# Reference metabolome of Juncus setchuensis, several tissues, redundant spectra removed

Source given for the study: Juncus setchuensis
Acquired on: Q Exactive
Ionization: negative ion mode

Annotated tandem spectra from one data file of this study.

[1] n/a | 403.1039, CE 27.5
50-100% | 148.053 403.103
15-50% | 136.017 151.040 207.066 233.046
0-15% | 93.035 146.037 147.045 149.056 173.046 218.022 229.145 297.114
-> Ion C20H19O9-, likely [M-H]- of C20H20O9; structure open. (p = 0.97).
Structure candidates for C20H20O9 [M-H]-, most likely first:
- 21% COc1cc(C2OC(c3ccc(O)c(OC)c3)C(C(=O)O)C2C(=O)O)ccc1O
- 79% none of these

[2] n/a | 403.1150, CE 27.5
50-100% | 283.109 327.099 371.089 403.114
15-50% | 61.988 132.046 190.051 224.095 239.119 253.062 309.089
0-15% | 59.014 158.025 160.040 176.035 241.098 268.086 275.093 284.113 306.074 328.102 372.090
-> Ion formula C19H19N2O8-; adduct and structure open. (p = 0.93)

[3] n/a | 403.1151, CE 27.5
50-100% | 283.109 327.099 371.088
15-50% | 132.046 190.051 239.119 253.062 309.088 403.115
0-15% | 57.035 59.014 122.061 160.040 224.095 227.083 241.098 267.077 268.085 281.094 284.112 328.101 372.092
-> Ion C19H19N2O8-, likely [M-H]- of C19H20N2O8; structure open. (p = 0.92)

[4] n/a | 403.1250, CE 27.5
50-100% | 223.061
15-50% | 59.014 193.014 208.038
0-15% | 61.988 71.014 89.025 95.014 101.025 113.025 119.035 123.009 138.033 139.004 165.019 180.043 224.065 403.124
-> Ion C17H23O11-, likely [M-H]- of C17H24O11; structure open. (p = 1.00).
Structure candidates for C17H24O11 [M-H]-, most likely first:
- 20% COc1cc(C(=O)C(O)COC2OC(CO)C(O)C(O)C2O)cc(OC)c1O (in silico)
- 80% none of these

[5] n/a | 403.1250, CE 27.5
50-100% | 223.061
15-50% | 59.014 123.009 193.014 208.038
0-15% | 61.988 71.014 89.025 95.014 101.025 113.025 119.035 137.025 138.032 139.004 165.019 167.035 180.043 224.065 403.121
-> Ion C17H23O11-, likely [M-H]- of C17H24O11; structure open. (p = 1.00).
Structure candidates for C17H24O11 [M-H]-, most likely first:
- 20% COc1cc(C(=O)C(O)COC2OC(CO)C(O)C(O)C2O)cc(OC)c1O (in silico)
- 80% none of these

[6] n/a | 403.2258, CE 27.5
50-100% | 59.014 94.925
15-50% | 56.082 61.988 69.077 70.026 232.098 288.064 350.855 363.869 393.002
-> Unknown.

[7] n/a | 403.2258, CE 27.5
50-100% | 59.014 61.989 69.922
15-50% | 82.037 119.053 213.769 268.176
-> No confident match or formula.

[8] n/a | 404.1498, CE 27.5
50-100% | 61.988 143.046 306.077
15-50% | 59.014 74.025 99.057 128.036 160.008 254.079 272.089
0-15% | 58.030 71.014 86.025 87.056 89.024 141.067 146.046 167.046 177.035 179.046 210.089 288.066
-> Ion formula C16H26N3O7S-; adduct and structure open. Class: Carboxylic acids and derivatives. (p = 0.98)

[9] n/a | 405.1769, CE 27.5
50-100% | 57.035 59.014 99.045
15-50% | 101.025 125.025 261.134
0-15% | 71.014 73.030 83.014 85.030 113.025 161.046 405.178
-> Ion formula C18H29O10-; adduct and structure open. Class: Saccharolipids. (p = 1.00)

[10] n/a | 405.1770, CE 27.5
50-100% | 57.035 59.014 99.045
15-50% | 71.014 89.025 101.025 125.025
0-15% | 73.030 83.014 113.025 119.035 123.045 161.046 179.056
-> Ion formula C18H29O10-; adduct and structure open. Class: Saccharolipids. (p = 1.00)

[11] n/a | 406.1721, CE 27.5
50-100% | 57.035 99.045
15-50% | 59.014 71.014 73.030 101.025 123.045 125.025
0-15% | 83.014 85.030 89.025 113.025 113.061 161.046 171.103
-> Ion formula probably C17H28NO10-. (p = 0.88)

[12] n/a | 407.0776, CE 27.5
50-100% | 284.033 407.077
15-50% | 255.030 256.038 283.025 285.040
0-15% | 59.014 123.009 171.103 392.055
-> Ion C22H15O8-, likely [M-H]- of C22H16O8; structure open. Class: Flavonoids. (p = 0.99)
